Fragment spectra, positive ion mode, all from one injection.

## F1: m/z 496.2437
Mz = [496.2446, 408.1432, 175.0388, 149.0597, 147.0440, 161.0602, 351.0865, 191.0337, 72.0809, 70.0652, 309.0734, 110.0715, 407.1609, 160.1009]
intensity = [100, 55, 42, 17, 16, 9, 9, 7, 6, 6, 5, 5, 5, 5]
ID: C27H34N3O6+; most likely C27H33N3O6 as [M+H]+. No structure assigned. Observed at 2.9 min.
Assigned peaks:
m/z 70.0652 C4H8N+
m/z 72.0809 C4H10N+
m/z 110.0715 C5H8N3+
m/z 147.0440 C9H7O2+
m/z 149.0597 C9H9O2+
m/z 161.0602 C10H9O2+
m/z 175.0388 C10H7O3+
m/z 191.0337 C10H7O4+
m/z 351.0865 C20H15O6+ loss of C7H19N3
m/z 407.1609 C23H23N2O5+ loss of C4H11NO
m/z 408.1432 C23H22NO6+ loss of C4H12N2
m/z 496.2446 C27H34N3O6+ precursor
Ranked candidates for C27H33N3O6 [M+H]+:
9% COc1c2ccc(c1OC)Oc1cc(ccc1O)C=CC(=O)NCCCNCCCCNC(=O)C=C2
6% COc1ccc2cc1Oc1cc(cc(OC)c1O)C=CC(=O)NCCCCNCCCNC(=O)C=C2
4% COc1cc2ccc1Oc1cc(cc(OC)c1O)C=CC(=O)NCCCCNCCCNC(=O)C=C2 (in silico)
3% COc1cc2ccc1Oc1cc(cc(OC)c1O)C=CC(=O)NCCCNCCCCNC(=O)C=C2 (in silico)
78% other

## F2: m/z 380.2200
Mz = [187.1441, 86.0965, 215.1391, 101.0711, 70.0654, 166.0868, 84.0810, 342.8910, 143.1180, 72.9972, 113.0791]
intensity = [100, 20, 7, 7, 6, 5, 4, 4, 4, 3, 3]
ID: C19H30N3O5+; most likely C19H29N3O5 as [M+H]+. No structure assigned. Observed at 2.9 min.
Assigned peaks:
m/z 70.0654 C4H8N+
m/z 84.0810 C5H10N+
m/z 86.0965 C5H12N+
m/z 101.0711 C4H9N2O+
m/z 166.0868 C9H12NO2+
m/z 187.1441 C9H19N2O2+ loss of C10H11NO3
m/z 215.1391 C10H19N2O3+ loss of C9H11NO2
Ranked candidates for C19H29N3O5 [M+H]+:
44% Thr-Ile-Phe, CCC(C)C(NC(=O)C(N)C(C)O)C(=O)NC(Cc1ccccc1)C(=O)O
7% Thr-Leu-Phe, CC(C)CC(NC(=O)C(N)C(C)O)C(=O)NC(Cc1ccccc1)C(=O)O
49% other

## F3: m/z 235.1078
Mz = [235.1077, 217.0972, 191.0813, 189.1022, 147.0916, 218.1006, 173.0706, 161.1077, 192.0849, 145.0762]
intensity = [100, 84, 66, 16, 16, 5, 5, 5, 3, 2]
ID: The ion is C12H15N2O3+. Observed at 2.9 min.
Assigned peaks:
m/z 147.0916 C9H11N2+ loss of C3H4O3
m/z 161.1077 C10H13N2+ loss of C2H2O3
m/z 173.0706 C10H9N2O+ loss of C2H6O2
m/z 189.1022 C11H13N2O+ loss of CH2O2
m/z 191.0813 C10H11N2O2+ loss of C2H4O
m/z 217.0972 C12H13N2O2+ loss of H2O
m/z 235.1077 C12H15N2O3+ precursor

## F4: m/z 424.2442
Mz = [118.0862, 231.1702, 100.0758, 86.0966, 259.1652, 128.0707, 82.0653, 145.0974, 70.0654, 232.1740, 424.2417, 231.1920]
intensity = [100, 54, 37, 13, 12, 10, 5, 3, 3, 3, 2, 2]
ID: C21H34N3O6+; most likely C21H33N3O6 as [M+H]+. No structure assigned. Observed at 2.9 min.
Assigned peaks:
m/z 82.0653 C5H8N+
m/z 86.0966 C5H12N+
m/z 100.0758 C5H10NO+
m/z 118.0862 C5H12NO2+
m/z 128.0707 C6H10NO2+
m/z 231.1702 C11H23N2O3+ loss of C10H11NO3
m/z 259.1652 C12H23N2O4+ loss of C9H11NO2
m/z 424.2417 C21H34N3O6+ precursor

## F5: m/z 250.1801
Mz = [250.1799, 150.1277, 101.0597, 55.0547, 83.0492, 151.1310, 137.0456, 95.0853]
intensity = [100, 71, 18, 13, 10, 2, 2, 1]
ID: The ion is C15H24NO2+. Observed at 2.9 min.
Assigned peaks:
m/z 55.0547 C4H7+ loss of C11H17NO2
m/z 83.0492 C5H7O+ loss of C10H17NO
m/z 101.0597 C5H9O2+ loss of C10H15N
m/z 150.1277 C10H16N+ loss of C5H8O2
m/z 250.1799 C15H24NO2+ precursor

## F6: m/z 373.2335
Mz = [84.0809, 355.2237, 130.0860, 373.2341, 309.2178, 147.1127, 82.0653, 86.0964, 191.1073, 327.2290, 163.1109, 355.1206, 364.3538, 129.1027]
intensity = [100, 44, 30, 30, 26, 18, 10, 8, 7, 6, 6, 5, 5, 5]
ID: C18H33N2O6+; most likely C18H32N2O6 as [M+H]+. No structure assigned. Observed at 2.9 min.
Assigned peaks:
m/z 82.0653 C5H8N+
m/z 84.0809 C5H10N+
m/z 86.0964 C5H12N+
m/z 129.1027 C6H13N2O+
m/z 130.0860 C6H12NO2+
m/z 147.1127 C6H15N2O2+
m/z 163.1109 C11H15O+
m/z 191.1073 C12H15O2+ loss of C6H18N2O4
m/z 309.2178 C17H29N2O3+ loss of CH2O2 + H2O
m/z 327.2290 C17H31N2O4+ loss of CH2O2
m/z 355.2237 C18H31N2O5+ loss of H2O
m/z 373.2341 C18H33N2O6+ precursor

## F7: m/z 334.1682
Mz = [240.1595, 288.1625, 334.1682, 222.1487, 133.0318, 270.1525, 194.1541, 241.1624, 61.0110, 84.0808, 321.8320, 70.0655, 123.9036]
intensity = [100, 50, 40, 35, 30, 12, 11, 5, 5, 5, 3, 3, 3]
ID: C15H28NO5S+; most likely C15H27NO5S as [M+H]+. No structure assigned. Observed at 2.9 min.
Assigned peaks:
m/z 61.0110 C2H5S+
m/z 84.0808 C5H10N+
m/z 133.0318 C5H9O2S+
m/z 194.1541 C12H20NO+ loss of C3H8O4S
m/z 222.1487 C13H20NO2+ loss of C2H8O3S
m/z 240.1595 C13H22NO3+ loss of C2H6O2S
m/z 270.1525 C14H24NO2S+ loss of CH2O2 + H2O
m/z 288.1625 C14H26NO3S+ loss of CH2O2
m/z 334.1682 C15H28NO5S+ precursor
Ranked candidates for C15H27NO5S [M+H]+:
20% CSCCC(NC(=O)CCCCCCCCC(=O)O)C(=O)O (in silico)
80% other

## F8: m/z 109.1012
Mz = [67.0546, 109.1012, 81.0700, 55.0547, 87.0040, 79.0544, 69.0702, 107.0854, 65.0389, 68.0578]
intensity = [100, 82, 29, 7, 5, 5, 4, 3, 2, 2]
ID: The ion is C8H13+. May be an in-source fragment. Observed at 3.0 min.
Assigned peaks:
m/z 55.0547 C4H7+ loss of C4H6
m/z 67.0546 C5H7+ loss of C3H6
m/z 79.0544 C6H7+ loss of C2H6
m/z 81.0700 C6H9+ loss of C2H4
m/z 109.1012 C8H13+ precursor

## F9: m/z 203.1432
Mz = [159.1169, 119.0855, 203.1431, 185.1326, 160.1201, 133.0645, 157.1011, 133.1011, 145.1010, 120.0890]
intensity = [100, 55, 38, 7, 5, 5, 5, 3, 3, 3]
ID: The ion is C14H19O+. Observed at 3.0 min.
Assigned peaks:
m/z 119.0855 C9H11+ loss of C5H8O
m/z 133.0645 C9H9O+ loss of C5H10
m/z 157.1011 C12H13+ loss of C2H6O
m/z 159.1169 C12H15+ loss of C2H4O
m/z 185.1326 C14H17+ loss of H2O
m/z 203.1431 C14H19O+ precursor

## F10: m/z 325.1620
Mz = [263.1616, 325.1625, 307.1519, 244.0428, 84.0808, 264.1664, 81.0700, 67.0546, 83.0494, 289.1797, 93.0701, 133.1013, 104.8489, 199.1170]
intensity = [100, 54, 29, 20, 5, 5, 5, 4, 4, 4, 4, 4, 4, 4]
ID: C15H26NaO6+; most likely C15H26O6 as [M+Na]+. No structure assigned. Observed at 3.0 min.
Assigned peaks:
m/z 67.0546 C5H7+
m/z 81.0700 C6H9+
m/z 83.0494 C5H7O+
m/z 263.1616 C14H24NaO3+ loss of CH2O3
m/z 307.1519 C15H24NaO5+ loss of H2O
m/z 325.1625 C15H26NaO6+ precursor

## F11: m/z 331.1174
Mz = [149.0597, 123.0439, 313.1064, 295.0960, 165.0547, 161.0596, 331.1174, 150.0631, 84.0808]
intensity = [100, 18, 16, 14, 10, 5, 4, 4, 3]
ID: C18H19O6+; most likely C18H18O6 as [M+H]+. No structure assigned. Likely class: Furanoid lignans. Observed at 3.0 min.
Assigned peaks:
m/z 123.0439 C7H7O2+
m/z 149.0597 C9H9O2+ loss of C9H10O4
m/z 161.0596 C10H9O2+ loss of C8H10O4
m/z 165.0547 C9H9O3+ loss of C9H10O3
m/z 295.0960 C18H15O4+ loss of 2 H2O
m/z 313.1064 C18H17O5+ loss of H2O
m/z 331.1174 C18H19O6+ precursor
Ranked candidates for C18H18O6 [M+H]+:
13% 3,4-bis[(3,4-dihydroxyphenyl)methyl]oxolan-2-one, O=C1OCC(Cc2ccc(O)c(O)c2)C1Cc1ccc(O)c(O)c1
6% O=C1OCC(Cc2cc(O)cc(O)c2)C1Cc1cc(O)cc(O)c1 (in silico)
81% other

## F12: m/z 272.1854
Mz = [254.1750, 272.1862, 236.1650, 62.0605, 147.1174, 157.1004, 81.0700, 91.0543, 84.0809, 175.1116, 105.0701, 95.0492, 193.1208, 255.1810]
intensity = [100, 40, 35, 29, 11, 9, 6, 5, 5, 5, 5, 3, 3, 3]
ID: C14H26NO4+; most likely C14H25NO4 as [M+H]+. No structure assigned. Observed at 3.0 min.
Assigned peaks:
m/z 62.0605 C2H8NO+
m/z 81.0700 C6H9+ loss of C8H17NO4
m/z 84.0809 C5H10N+ loss of C9H16O4
m/z 91.0543 C7H7+ loss of C7H19NO4
m/z 105.0701 C8H9+ loss of C6H17NO4
m/z 147.1174 C11H15+ loss of C3H11NO4
m/z 157.1004 C12H13+ loss of C2H13NO4
m/z 175.1116 C12H15O+ loss of C2H11NO3
m/z 236.1650 C14H22NO2+ loss of 2 H2O
m/z 254.1750 C14H24NO3+ loss of H2O
m/z 272.1862 C14H26NO4+ precursor

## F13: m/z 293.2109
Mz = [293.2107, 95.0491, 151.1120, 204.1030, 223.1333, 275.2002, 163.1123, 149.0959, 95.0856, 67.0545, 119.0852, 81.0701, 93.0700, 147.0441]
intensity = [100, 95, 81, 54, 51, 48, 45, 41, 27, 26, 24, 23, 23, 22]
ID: The ion is C18H29O3+. Observed at 3.0 min.
Assigned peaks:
m/z 67.0545 C5H7+
m/z 81.0701 C6H9+
m/z 93.0700 C7H9+
m/z 95.0491 C6H7O+ loss of C12H22O2
m/z 95.0856 C7H11+ loss of C11H18O3
m/z 119.0852 C9H11+ loss of C9H18O3
m/z 147.0441 C9H7O2+ loss of C9H22O
m/z 149.0959 C10H13O+ loss of C8H16O2
m/z 151.1120 C10H15O+ loss of C8H14O2
m/z 163.1123 C11H15O+ loss of C7H14O2
m/z 223.1333 C13H19O3+ loss of C5H10
m/z 275.2002 C18H27O2+ loss of H2O
m/z 293.2107 C18H29O3+ precursor

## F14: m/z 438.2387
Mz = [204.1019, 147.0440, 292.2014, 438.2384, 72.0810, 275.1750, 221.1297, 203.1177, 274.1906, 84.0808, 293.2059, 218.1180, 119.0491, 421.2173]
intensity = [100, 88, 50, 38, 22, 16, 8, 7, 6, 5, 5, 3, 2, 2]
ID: C25H31N3O4, [M+H]+: Dicoumaroyl Spermidine or an isomer (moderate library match). O=C(C=Cc1ccc(O)cc1)NCCCCNCCCNC(=O)C=Cc1ccc(O)cc1. Observed at 3.0 min.
Assigned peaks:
m/z 72.0810 C4H10N+
m/z 119.0491 C8H7O+
m/z 147.0440 C9H7O2+
m/z 203.1177 C12H15N2O+
m/z 204.1019 C12H14NO2+
m/z 274.1906 C16H24N3O+ loss of C9H8O3
m/z 275.1750 C16H23N2O2+ loss of C9H9NO2
m/z 292.2014 C16H26N3O2+ loss of C9H6O2
m/z 438.2384 C25H32N3O4+ precursor

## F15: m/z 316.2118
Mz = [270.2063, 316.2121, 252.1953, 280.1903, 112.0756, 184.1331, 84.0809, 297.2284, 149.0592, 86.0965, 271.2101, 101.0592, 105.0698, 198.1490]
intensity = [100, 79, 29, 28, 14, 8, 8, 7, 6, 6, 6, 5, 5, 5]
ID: C16H30NO5+; most likely C16H29NO5 as [M+H]+. No structure assigned. Observed at 3.0 min.
Assigned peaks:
m/z 84.0809 C5H10N+
m/z 86.0965 C5H12N+
m/z 101.0592 C5H9O2+
m/z 105.0698 C8H9+
m/z 112.0756 C6H10NO+
m/z 149.0592 C9H9O2+ loss of C7H21NO3
m/z 184.1331 C10H18NO2+ loss of C6H12O3
m/z 198.1490 C11H20NO2+ loss of C5H10O3
m/z 252.1953 C15H26NO2+ loss of CH2O2 + H2O
m/z 270.2063 C15H28NO3+ loss of CH2O2
m/z 280.1903 C16H26NO3+ loss of 2 H2O
m/z 316.2121 C16H30NO5+ precursor

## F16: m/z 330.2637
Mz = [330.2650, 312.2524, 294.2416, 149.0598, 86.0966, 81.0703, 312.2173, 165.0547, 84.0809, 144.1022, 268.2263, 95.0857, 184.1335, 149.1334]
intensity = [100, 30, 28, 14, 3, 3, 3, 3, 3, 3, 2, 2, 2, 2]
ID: C18H36NO4+; most likely C18H35NO4 as [M+H]+. No structure assigned. Observed at 3.0 min.
Assigned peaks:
m/z 81.0703 C6H9+
m/z 84.0809 C5H10N+
m/z 86.0966 C5H12N+
m/z 95.0857 C7H11+
m/z 144.1022 C7H14NO2+ loss of C11H22O2
m/z 149.0598 C9H9O2+ loss of C9H27NO2
m/z 184.1335 C10H18NO2+ loss of C8H18O2
m/z 268.2263 C16H30NO2+ loss of C2H6O2
m/z 294.2416 C18H32NO2+ loss of 2 H2O
m/z 312.2524 C18H34NO3+ loss of H2O
m/z 330.2650 C18H36NO4+ precursor
Ranked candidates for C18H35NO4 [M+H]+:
6% CC1NC(CCCCCCCCCC(O)CC(=O)O)CCC1O
4% CC(O)C1CCC(CCCCCCCCCC(O)CC(=O)O)N1
90% other

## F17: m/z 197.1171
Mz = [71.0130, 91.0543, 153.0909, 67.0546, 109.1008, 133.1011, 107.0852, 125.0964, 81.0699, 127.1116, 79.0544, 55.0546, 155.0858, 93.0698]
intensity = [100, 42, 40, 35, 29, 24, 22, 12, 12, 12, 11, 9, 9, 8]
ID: The ion is C11H17O3+. Observed at 3.1 min.
Assigned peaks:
m/z 55.0546 C4H7+ loss of C7H10O3
m/z 67.0546 C5H7+ loss of C6H10O3
m/z 71.0130 C3H3O2+ loss of C8H14O
m/z 79.0544 C6H7+ loss of C5H10O3
m/z 81.0699 C6H9+ loss of C5H8O3
m/z 91.0543 C7H7+ loss of C4H10O3
m/z 93.0698 C7H9+ loss of C4H8O3
m/z 107.0852 C8H11+ loss of C3H6O3
m/z 109.1008 C8H13+ loss of C3H4O3
m/z 125.0964 C8H13O+ loss of C3H4O2
m/z 127.1116 C8H15O+ loss of C3H2O2
m/z 133.1011 C10H13+ loss of CH2O2 + H2O
m/z 153.0909 C9H13O2+ loss of C2H4O

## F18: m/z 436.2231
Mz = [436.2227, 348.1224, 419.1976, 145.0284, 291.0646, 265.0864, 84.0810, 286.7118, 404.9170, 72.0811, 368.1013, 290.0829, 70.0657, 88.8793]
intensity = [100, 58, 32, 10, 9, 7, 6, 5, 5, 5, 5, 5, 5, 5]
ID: C25H30N3O4+; most likely C25H29N3O4 as [M+H]+. No structure assigned. Observed at 3.1 min.
Assigned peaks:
m/z 70.0657 C4H8N+
m/z 72.0811 C4H10N+
m/z 84.0810 C5H10N+
m/z 145.0284 C9H5O2+
m/z 265.0864 C17H13O3+ loss of C8H17N3O
m/z 291.0646 C18H11O4+ loss of C7H19N3
m/z 348.1224 C21H18NO4+ loss of C4H12N2
m/z 419.1976 C25H27N2O4+ loss of NH3
m/z 436.2227 C25H30N3O4+ precursor
Ranked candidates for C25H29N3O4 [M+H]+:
22% Cadabicine, O=C1C=Cc2ccc(O)c(c2)Oc2ccc(cc2)C=CC(=O)NCCCNCCCCN1
6% O=C1C=Cc2ccc(cc2)Oc2cc(ccc2O)C=CC(=O)NCCCNCCCCN1 (in silico)
72% other

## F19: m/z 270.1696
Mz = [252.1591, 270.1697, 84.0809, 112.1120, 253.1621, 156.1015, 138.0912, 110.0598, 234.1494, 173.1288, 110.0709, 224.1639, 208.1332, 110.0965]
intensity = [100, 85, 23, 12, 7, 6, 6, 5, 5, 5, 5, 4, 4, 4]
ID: The ion is C14H24NO4+. Observed at 3.1 min.
Assigned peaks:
m/z 84.0809 C5H10N+ loss of C9H14O4
m/z 110.0598 C6H8NO+ loss of C8H16O3
m/z 110.0965 C7H12N+ loss of C7H12O4
m/z 112.1120 C7H14N+ loss of C7H10O4
m/z 138.0912 C8H12NO+ loss of C6H12O3
m/z 156.1015 C8H14NO2+ loss of C6H10O2
m/z 208.1332 C12H18NO2+ loss of C2H6O2
m/z 224.1639 C13H22NO2+ loss of CH2O2
m/z 234.1494 C14H20NO2+ loss of 2 H2O
m/z 252.1591 C14H22NO3+ loss of H2O
m/z 270.1697 C14H24NO4+ precursor
Ranked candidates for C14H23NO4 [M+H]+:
14% O=C(O)CCCCCCCC(=O)C=CC=NCCO
3% CCCCCCCC(O)=C1C(=O)C(CCO)N=C1O (in silico)
83% other

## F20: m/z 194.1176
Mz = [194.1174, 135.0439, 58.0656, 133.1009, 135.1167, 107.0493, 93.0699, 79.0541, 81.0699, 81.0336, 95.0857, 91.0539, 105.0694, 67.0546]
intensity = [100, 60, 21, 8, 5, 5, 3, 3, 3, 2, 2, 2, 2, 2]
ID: The ion is C11H16NO2+. Observed at 3.1 min.
Assigned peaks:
m/z 58.0656 C3H8N+ loss of C8H8O2
m/z 79.0541 C6H7+ loss of C5H9NO2
m/z 81.0699 C6H9+ loss of C5H7NO2
m/z 93.0699 C7H9+ loss of C4H7NO2
m/z 107.0493 C7H7O+ loss of C4H9NO
m/z 133.1009 C10H13+ loss of CH3NO2
m/z 135.0439 C8H7O2+ loss of C3H9N
m/z 135.1167 C10H15+ loss of CHNO2
m/z 194.1174 C11H16NO2+ precursor
Ranked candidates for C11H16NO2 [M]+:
30% (4-carboxyphenyl)methyl-trimethylazanium, C[N+](C)(C)Cc1ccc(C(=O)O)cc1
70% other

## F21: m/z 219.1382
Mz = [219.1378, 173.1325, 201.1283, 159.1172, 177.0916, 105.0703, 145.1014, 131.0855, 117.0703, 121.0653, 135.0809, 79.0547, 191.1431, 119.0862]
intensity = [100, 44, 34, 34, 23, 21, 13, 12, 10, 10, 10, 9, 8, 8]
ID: The ion is C14H19O2+. Observed at 3.2 min.
Assigned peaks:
m/z 79.0547 C6H7+ loss of C8H12O2
m/z 105.0703 C8H9+ loss of C6H10O2
m/z 117.0703 C9H9+ loss of C5H10O2
m/z 119.0862 C9H11+ loss of C5H8O2
m/z 121.0653 C8H9O+ loss of C6H10O
m/z 131.0855 C10H11+ loss of C4H8O2
m/z 135.0809 C9H11O+ loss of C5H8O
m/z 145.1014 C11H13+ loss of C3H6O2
m/z 159.1172 C12H15+ loss of C2H4O2
m/z 173.1325 C13H17+ loss of CH2O2
m/z 177.0916 C11H13O2+ loss of C3H6
m/z 191.1431 C13H19O+ loss of CO
m/z 219.1378 C14H19O2+ precursor

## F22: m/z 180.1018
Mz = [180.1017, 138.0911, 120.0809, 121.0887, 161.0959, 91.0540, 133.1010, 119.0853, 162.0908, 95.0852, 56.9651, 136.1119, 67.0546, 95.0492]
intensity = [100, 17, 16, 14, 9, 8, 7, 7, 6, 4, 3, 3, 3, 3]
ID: The ion is C10H14NO2+. Observed at 3.2 min.
Assigned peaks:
m/z 67.0546 C5H7+ loss of C5H7NO2
m/z 91.0540 C7H7+ loss of C3H7NO2
m/z 95.0492 C6H7O+ loss of C4H7NO
m/z 95.0852 C7H11+ loss of C3H3NO2
m/z 119.0853 C9H11+ loss of CH3NO2
m/z 120.0809 C8H10N+ loss of C2H4O2
m/z 121.0887 C8H11N+•
m/z 136.1119 C9H14N+ loss of CO2
m/z 138.0911 C8H12NO+ loss of C2H2O
m/z 162.0908 C10H12NO+ loss of H2O
m/z 180.1017 C10H14NO2+ precursor

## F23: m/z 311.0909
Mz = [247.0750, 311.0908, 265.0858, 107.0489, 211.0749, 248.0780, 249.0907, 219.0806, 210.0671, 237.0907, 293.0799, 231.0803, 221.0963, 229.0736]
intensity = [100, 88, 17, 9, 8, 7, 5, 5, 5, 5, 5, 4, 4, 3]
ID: C18H15O5+; most likely C18H14O5 as [M+H]+. No structure assigned. Observed at 3.2 min.
Assigned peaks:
m/z 107.0489 C7H7O+
m/z 211.0749 C14H11O2+ loss of C4H4O3
m/z 219.0806 C16H11O+ loss of C2H4O4
m/z 237.0907 C16H13O2+ loss of C2H2O3
m/z 247.0750 C17H11O2+ loss of CH2O2 + H2O
m/z 249.0907 C17H13O2+ loss of CH2O3
m/z 265.0858 C17H13O3+ loss of CH2O2
m/z 293.0799 C18H13O4+ loss of H2O
m/z 311.0908 C18H15O5+ precursor

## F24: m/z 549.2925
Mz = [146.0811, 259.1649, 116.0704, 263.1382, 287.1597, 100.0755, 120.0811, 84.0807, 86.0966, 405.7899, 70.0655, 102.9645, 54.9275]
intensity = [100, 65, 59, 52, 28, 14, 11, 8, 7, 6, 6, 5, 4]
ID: C27H41N4O8+; most likely C27H40N4O8 as [M+H]+. No structure assigned. Likely class: Carboxylic acids and derivatives. Observed at 3.2 min.
Assigned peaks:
m/z 70.0655 C4H8N+
m/z 84.0807 C5H10N+
m/z 86.0966 C5H12N+
m/z 100.0755 C5H10NO+
m/z 116.0704 C5H10NO2+
m/z 120.0811 C8H10N+
m/z 146.0811 C6H12NO3+
m/z 259.1649 C12H23N2O4+
m/z 263.1382 C14H19N2O3+
m/z 287.1597 C13H23N2O5+

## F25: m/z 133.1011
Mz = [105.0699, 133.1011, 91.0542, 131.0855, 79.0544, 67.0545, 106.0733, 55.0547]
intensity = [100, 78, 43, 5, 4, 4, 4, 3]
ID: The ion is C10H13+. Observed at 3.2 min.
Assigned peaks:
m/z 79.0544 C6H7+ loss of C4H6
m/z 91.0542 C7H7+ loss of C3H6
m/z 105.0699 C8H9+ loss of C2H4
m/z 133.1011 C10H13+ precursor

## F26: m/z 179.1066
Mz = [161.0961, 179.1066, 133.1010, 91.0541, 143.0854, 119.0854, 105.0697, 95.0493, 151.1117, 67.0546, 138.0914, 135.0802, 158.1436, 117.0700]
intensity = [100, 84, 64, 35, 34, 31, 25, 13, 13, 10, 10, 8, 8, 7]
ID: The ion is C11H15O2+. Observed at 3.2 min.
Assigned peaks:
m/z 67.0546 C5H7+ loss of C6H8O2
m/z 91.0541 C7H7+ loss of C4H8O2
m/z 95.0493 C6H7O+ loss of C5H8O
m/z 105.0697 C8H9+ loss of C3H6O2
m/z 117.0700 C9H9+ loss of C2H6O2
m/z 119.0854 C9H11+ loss of C2H4O2
m/z 133.1010 C10H13+ loss of CH2O2
m/z 135.0802 C9H11O+ loss of C2H4O
m/z 143.0854 C11H11+ loss of 2 H2O
m/z 151.1117 C10H15O+ loss of CO
m/z 161.0961 C11H13O+ loss of H2O
m/z 179.1066 C11H15O2+ precursor

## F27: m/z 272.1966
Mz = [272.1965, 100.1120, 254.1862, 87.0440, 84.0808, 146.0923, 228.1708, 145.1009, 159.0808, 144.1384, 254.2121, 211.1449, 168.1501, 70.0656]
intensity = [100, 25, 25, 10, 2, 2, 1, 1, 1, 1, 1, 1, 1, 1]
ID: Best ion formula, uncertain: C13H26N3O3+. Observed at 3.2 min.
Assigned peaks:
m/z 70.0656 C4H8N+
m/z 84.0808 C5H10N+ loss of C8H16N2O3
m/z 87.0440 C4H7O2+ loss of C9H19N3O
m/z 100.1120 C6H14N+ loss of C7H12N2O3
m/z 144.1384 C8H18NO+ loss of C5H8N2O2
m/z 145.1009 C11H13+ loss of C2H13N3O3
m/z 146.0923 C5H12N3O2+ loss of C8H14O
m/z 168.1501 C9H18N3+ loss of C4H8O3
m/z 211.1449 C11H19N2O2+ loss of C2H7NO
m/z 228.1708 C11H22N3O2+ loss of C2H4O
m/z 254.1862 C13H24N3O2+ loss of H2O
m/z 272.1965 C13H26N3O3+ precursor

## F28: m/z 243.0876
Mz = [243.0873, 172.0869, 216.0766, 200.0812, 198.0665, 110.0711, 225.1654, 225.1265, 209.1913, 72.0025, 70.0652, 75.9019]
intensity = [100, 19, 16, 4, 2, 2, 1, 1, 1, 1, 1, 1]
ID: [M+H]+ of C12H10N4O2: lumichrome, Cc1cc2nc3[nH]c(=O)[nH]c(=O)c3nc2cc1C. Observed at 3.2 min.
Assigned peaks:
m/z 172.0869 C10H10N3+ loss of C2HNO2
m/z 198.0665 C11H8N3O+ loss of CH3NO
m/z 200.0812 C11H10N3O+ loss of HNCO
m/z 216.0766 C11H10N3O2+ loss of HCN
m/z 243.0873 C12H11N4O2+ precursor
Ranked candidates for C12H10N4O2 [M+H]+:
93% lumichrome, Cc1cc2nc3[nH]c(=O)[nH]c(=O)c3nc2cc1C
7% other

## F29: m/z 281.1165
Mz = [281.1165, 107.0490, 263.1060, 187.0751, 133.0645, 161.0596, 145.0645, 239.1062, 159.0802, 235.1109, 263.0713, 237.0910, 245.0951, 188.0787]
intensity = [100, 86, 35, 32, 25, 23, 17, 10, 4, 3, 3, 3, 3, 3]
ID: The ion is C18H17O3+. Observed at 3.2 min.
Assigned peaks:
m/z 107.0490 C7H7O+ loss of C11H10O2
m/z 133.0645 C9H9O+ loss of C9H8O2
m/z 145.0645 C10H9O+ loss of C8H8O2
m/z 159.0802 C11H11O+ loss of C7H6O2
m/z 161.0596 C10H9O2+ loss of C8H8O
m/z 187.0751 C12H11O2+ loss of C6H6O
m/z 239.1062 C16H15O2+ loss of C2H2O
m/z 263.1060 C18H15O2+ loss of H2O
m/z 281.1165 C18H17O3+ precursor

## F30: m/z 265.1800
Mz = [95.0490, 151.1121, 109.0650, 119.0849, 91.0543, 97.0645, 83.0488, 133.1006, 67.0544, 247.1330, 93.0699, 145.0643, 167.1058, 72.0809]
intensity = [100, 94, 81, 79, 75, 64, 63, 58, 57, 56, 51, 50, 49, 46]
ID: The ion is C16H25O3+. Observed at 3.3 min.
Assigned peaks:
m/z 67.0544 C5H7+ loss of C11H18O3
m/z 83.0488 C5H7O+ loss of C11H18O2
m/z 91.0543 C7H7+ loss of C9H18O3
m/z 93.0699 C7H9+ loss of C9H16O3
m/z 95.0490 C6H7O+ loss of C10H18O2
m/z 97.0645 C6H9O+ loss of C10H16O2
m/z 109.0650 C7H9O+ loss of C9H16O2
m/z 119.0849 C9H11+ loss of C7H14O3
m/z 133.1006 C10H13+ loss of C6H12O3
m/z 145.0643 C10H9O+ loss of C6H16O2
m/z 151.1121 C10H15O+ loss of C6H10O2
m/z 167.1058 C10H15O2+ loss of C6H10O
Ranked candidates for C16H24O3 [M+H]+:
26% dinor-OPDA, CCC=CCC1C(=O)C=CC1CCCCCC(=O)O
11% but-3-enyl 2-(3-oxo-2-pent-2-enylcyclopentyl)acetate, C=CCCOC(=O)CC1CCC(=O)C1CC=CCC
63% other

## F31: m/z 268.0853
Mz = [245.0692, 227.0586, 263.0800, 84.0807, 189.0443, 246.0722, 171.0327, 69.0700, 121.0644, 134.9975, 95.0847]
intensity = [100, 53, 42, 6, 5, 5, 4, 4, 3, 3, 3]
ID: No annotation. Observed at 3.3 min.

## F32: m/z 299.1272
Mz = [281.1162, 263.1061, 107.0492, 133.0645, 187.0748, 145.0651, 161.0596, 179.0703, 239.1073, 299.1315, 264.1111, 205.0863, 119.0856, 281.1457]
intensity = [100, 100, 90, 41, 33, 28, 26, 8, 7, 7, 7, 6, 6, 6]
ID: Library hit: Enterolactone; C18H18O4; [M+H]+; O=C1OCC(Cc2cccc(O)c2)C1Cc1cccc(O)c1. Observed at 3.3 min.
Assigned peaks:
m/z 107.0492 C7H7O+ loss of C11H12O3
m/z 133.0645 C9H9O+ loss of C9H10O3
m/z 145.0651 C10H9O+ loss of C8H10O3
m/z 161.0596 C10H9O2+ loss of C8H10O2
m/z 179.0703 C10H11O3+ loss of C8H8O
m/z 187.0748 C12H11O2+ loss of C6H8O2
m/z 205.0863 C12H13O3+ loss of C6H6O
m/z 239.1073 C16H15O2+ loss of C2H4O2
m/z 263.1061 C18H15O2+ loss of 2 H2O
m/z 281.1162 C18H17O3+ loss of H2O

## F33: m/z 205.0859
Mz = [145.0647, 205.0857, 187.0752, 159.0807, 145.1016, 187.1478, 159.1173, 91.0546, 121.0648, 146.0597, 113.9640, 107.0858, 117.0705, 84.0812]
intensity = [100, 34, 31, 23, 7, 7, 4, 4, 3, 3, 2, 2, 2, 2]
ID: The ion is C12H13O3+. Observed at 3.3 min.
Assigned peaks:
m/z 145.0647 C10H9O+ loss of C2H4O2
m/z 159.0807 C11H11O+ loss of CH2O2
m/z 187.0752 C12H11O2+ loss of H2O
m/z 205.0857 C12H13O3+ precursor

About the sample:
Organism or sample type: Mus musculus
Acquired on: Q Exactive
Strain: C57BL/6N
Sleep: sleep deprivation
Material: stool
Time: necropsy
Method: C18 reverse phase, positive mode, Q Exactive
Latitude and longitude as deposited: 42.06 N, 87.67 W
Extract: methanol-water (1:1)
Treatment: MV
Data set: ONR Primary - Stool
